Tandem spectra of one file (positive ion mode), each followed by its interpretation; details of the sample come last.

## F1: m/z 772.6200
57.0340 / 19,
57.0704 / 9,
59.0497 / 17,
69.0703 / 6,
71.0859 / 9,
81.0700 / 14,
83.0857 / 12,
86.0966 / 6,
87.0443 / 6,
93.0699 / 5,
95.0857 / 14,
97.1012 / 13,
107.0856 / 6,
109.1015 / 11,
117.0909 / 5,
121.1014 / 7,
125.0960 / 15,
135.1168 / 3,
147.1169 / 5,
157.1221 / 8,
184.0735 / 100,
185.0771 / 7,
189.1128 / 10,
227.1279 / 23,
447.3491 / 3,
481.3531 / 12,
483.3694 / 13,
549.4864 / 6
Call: ether phosphatidylcholine; PC O-36:2; C44H86NO7P; [M+H]+. Retention time: 7.1 min.
Assigned peaks: 57.0340: C3H5O+; 57.0704: C4H9+; 59.0497: C3H7O+; 69.0703: C5H9+; 71.0859: C5H11+; 81.0700: C6H9+; 83.0857: C6H11+; 86.0966: C5H12N+; 87.0443: C4H7O2+; 93.0699: C7H9+; 95.0857: C7H11+; 97.1012: C7H13+; 107.0856: C8H11+; 109.1015: C8H13+; 117.0909: C6H13O2+; 147.1169: C11H15+; 157.1221: C9H17O2+; 184.0735: C5H15NO4P+; 189.1128: C9H17O4+; 227.1279: C12H19O4+; 549.4864: C35H65O4+

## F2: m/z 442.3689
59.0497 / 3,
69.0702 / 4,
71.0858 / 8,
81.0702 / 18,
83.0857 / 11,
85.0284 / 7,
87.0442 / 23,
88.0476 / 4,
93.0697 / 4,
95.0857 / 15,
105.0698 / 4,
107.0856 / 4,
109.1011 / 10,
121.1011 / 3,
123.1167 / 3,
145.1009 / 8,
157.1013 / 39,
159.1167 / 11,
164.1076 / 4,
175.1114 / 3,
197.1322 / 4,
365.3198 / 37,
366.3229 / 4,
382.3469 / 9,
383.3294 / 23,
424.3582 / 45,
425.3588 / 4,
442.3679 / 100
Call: The ion is C29H48NO2+. Estimated probability 0.92. Retention time: 7.2 min.
Assigned peaks: 59.0497: C3H7O+; 69.0702: C5H9+; 71.0858: C5H11+; 81.0702: C6H9+; 83.0857: C6H11+; 85.0284: C4H5O2+; 87.0442: C4H7O2+; 93.0697: C7H9+; 95.0857: C7H11+; 105.0698: C8H9+; 107.0856: C8H11+; 109.1011: C8H13+; 123.1167: C9H15+; 145.1009: C11H13+; 157.1013: C12H13+; 159.1167: C12H15+; 164.1076: C10H14NO+; 175.1114: C12H15O+; 197.1322: C15H17+; 365.3198: C27H41+; 382.3469: C27H44N+; 383.3294: C27H43O+; 424.3582: C29H46NO+; 442.3679: precursor

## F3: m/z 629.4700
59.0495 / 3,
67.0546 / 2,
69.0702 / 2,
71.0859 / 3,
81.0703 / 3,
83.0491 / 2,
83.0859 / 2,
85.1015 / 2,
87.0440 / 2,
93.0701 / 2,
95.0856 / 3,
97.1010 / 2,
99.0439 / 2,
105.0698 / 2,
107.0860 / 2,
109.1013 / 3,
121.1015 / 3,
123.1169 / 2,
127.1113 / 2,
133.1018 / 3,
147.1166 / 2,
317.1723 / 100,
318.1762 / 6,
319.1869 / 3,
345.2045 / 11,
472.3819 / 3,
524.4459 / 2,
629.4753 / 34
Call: No annotation. Retention time: 7.2 min.

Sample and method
Organism: Homo sapiens
Acquired on: Q Exactive
Sample metadata: clinical group: healthy; extract: ethanol-water (9:1); method: C18 positive ESI, Q Exactive; material: vagina
Dataset: Amerindians UrbanizationGradient
